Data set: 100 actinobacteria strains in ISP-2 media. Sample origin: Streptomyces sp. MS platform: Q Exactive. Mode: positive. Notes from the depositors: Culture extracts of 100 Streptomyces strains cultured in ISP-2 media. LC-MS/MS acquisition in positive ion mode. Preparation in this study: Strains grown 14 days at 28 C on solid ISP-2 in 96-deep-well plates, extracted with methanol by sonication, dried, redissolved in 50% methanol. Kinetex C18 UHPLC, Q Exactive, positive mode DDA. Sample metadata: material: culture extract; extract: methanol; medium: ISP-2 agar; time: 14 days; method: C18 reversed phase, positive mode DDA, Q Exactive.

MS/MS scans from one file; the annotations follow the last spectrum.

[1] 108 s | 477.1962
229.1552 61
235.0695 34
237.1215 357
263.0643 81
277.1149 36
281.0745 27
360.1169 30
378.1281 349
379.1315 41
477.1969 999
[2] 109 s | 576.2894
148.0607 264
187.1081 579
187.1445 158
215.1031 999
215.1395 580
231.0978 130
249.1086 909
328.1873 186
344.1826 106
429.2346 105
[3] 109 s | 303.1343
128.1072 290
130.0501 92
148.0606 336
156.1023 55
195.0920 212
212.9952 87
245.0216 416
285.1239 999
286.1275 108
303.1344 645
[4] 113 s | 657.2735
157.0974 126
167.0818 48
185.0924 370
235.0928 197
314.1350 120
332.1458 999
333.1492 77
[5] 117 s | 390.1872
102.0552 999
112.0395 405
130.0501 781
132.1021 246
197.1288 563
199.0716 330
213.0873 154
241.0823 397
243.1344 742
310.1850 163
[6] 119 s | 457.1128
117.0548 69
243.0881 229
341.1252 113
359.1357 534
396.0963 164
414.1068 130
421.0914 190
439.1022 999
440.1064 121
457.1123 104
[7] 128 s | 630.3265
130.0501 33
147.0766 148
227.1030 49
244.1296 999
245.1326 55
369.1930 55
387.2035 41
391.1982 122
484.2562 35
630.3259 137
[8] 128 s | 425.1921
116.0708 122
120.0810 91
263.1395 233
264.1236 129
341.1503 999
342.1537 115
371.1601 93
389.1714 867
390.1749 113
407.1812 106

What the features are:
1 (477.1962): C20H30N4NaO8+; most likely C20H30N4O8 as [M+Na]+. No structure assigned. Likely class: Polypeptides.
Ranked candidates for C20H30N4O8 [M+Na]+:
- CC(C)C(NC(=O)C1CCCN1C(=O)C(CCC(=O)O)NC(=O)C1CCC(=O)N1)C(=O)O (in silico): 0.17
- none of these: 0.83
Peaks:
- m/z 235.0695 C9H12N2NaO4+
- m/z 237.1215 C10H18N2NaO3+
- m/z 263.0643 C10H12N2NaO5+
- m/z 281.0745 C10H14N2NaO6+ loss of C10H16N2O2
- m/z 360.1169 C15H19N3NaO6+ loss of C5H11NO2
- m/z 477.1969 precursor
2 (576.2894): No confident match or formula.
3 (303.1343): Composition C16H19N2O4+; not identified further. Confidence 0.99.
Ranked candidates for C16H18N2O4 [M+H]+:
- Aspergillspin B, OCC(O)C(O)CC(O)c1nccc2c1[nH]c1ccccc12: 0.39
- none of these: 0.61
Peaks:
- m/z 128.1072 C7H14NO+ loss of C9H5NO3
- m/z 130.0501 C5H8NO3+ loss of C11H11NO
- m/z 148.0606 C5H10NO4+ loss of C11H9N
- m/z 156.1023 C8H14NO2+ loss of C8H5NO2
- m/z 195.0920 C13H11N2+ loss of C3H8O4
- m/z 285.1239 C16H17N2O3+ loss of H2O
- m/z 303.1344 precursor
4 (657.2735): Composition C27H41N6O13+; not identified further. Likely class: Peptidomimetics. Confidence 0.96.
Peaks:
- m/z 157.0974 C7H13N2O2+
- m/z 167.0818 C8H11N2O2+
- m/z 185.0924 C8H13N2O3+
- m/z 314.1350 C13H20N3O6+
- m/z 332.1458 C13H22N3O7+
5 (390.1872): C16H28N3O8+; most likely C16H27N3O8 as [M+H]+. No structure assigned. Confidence 0.98.
Peaks:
- m/z 102.0552 C4H8NO2+
- m/z 112.0395 C5H6NO2+
- m/z 130.0501 C5H8NO3+
- m/z 132.1021 C6H14NO2+
- m/z 197.1288 C10H17N2O2+ loss of C6H11NO6
- m/z 199.0716 C8H11N2O4+ loss of C8H17NO4
- m/z 213.0873 C9H13N2O4+ loss of C7H15NO4
- m/z 241.0823 C10H13N2O5+ loss of C6H15NO3
- m/z 243.1344 C11H19N2O4+ loss of C5H9NO4
6 (457.1128): C17H21N4O9P, [M+H]+: flavin mononucleotide or an isomer (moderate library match). Cc1cc2nc3c(O)nc(=O)nc-3n(CC(O)C(O)C(O)COP(=O)(O)O)c2cc1C.
Peaks:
- m/z 341.1252 C15H22N2O5P+ loss of C2N2O4
- m/z 359.1357 C17H19N4O5+ loss of H3PO4
- m/z 396.0963 C16H19N3O7P+ loss of CH3NO2
- m/z 421.0914 C17H18N4O7P+ loss of 2 H2O
- m/z 439.1022 C17H20N4O8P+ loss of H2O
- m/z 457.1123 precursor
7 (630.3265): C30H44N7O8+; most likely C30H43N7O8 as [M+H]+. No structure assigned. Likely class: Polypeptides. Confidence 0.94.
Ranked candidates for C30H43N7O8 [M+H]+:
- NCCCCC(NC(=O)C1CCC(=O)N1)C(=O)NC(Cc1ccccc1)C(=O)N1CCCC1C(=O)NC(CCC(N)=O)C(=O)O (in silico): 0.23
- none of these: 0.77
Peaks:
- m/z 147.0766 C5H11N2O3+
- m/z 369.1930 C20H25N4O3+
- m/z 391.1982 C19H27N4O5+
- m/z 630.3259 precursor
8 (425.1921): C20H29N2O8+; most likely C20H28N2O8 as [M+H]+. No structure assigned. Likely class: Carboxylic acids and derivatives.
Ranked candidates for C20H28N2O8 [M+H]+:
- O=C(CNC(Cc1ccccc1)C(=O)N1CCCC1C(=O)O)C(O)C(O)C(O)CO (in silico): 0.16
- O=C(O)C1CCCN1C(=O)C(Cc1ccccc1)NCC1(O)OC(CO)C(O)C1O (in silico): 0.03
- none of these: 0.81
Peaks:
- m/z 116.0708 C5H10NO2+
- m/z 120.0810 C8H10N+
- m/z 263.1395 C14H19N2O3+ loss of C6H10O5
- m/z 264.1236 C14H18NO4+ loss of C6H11NO4
- m/z 341.1503 C19H21N2O4+ loss of CH8O4
- m/z 371.1601 C20H23N2O5+ loss of 3 H2O
- m/z 389.1714 C20H25N2O6+ loss of 2 H2O
- m/z 407.1812 C20H27N2O7+ loss of H2O
